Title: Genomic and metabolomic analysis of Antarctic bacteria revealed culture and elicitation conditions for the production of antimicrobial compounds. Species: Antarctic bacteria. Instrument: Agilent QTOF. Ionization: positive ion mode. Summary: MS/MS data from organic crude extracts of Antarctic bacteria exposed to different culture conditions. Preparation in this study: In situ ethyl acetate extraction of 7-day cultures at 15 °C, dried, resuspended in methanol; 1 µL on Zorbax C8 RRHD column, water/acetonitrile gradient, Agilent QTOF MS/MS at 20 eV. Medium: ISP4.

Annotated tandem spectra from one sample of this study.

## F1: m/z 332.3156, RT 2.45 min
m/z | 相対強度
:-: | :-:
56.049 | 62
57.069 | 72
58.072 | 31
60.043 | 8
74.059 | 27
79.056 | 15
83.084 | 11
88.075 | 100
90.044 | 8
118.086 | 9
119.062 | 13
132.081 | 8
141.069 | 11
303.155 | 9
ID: The ion is C19H42NO3+. (p = 0.96).
Chance of each structure for C19H41NO3 [M+H]+: CCCCCCCCCCCCCCC[N+]([O-])(CCO)CCO (in silico), p=13%; 2-[3-dodecoxypropyl(2-hydroxyethyl)amino]ethanol, CCCCCCCCCCCCOCCCN(CCO)CCO, p=4%; CCCCCCCCCCCCCCOCN(CCO)CCO (in silico), p=3%; not listed, p=80%

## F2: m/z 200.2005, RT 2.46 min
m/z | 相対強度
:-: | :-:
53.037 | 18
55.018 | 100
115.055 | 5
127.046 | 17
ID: Fragment formulas: 55.018 C3H3O+, 53.037 C4H5+. The ion is C12H26NO+. (p = 0.92)

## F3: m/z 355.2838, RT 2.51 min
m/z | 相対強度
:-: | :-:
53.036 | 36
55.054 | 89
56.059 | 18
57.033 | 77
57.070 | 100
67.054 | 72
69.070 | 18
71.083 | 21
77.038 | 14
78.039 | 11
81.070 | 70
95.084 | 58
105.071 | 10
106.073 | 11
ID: Main product ions: 57.070 C4H9+, 57.033 C3H5O+, 55.054 C4H7+. The ion is C21H39O4+. (p = 1.00)

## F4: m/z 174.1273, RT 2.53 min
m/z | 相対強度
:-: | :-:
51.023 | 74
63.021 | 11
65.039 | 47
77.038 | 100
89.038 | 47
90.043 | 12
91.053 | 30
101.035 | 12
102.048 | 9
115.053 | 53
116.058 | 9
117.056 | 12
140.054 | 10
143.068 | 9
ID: The ion is C12H16N+. (p = 1.00)

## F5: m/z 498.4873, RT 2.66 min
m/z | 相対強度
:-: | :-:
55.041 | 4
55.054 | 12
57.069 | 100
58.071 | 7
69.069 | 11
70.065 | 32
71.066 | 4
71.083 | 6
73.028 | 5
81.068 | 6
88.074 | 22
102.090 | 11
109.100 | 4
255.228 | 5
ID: The ion is C31H64NO3+. (p = 0.93)
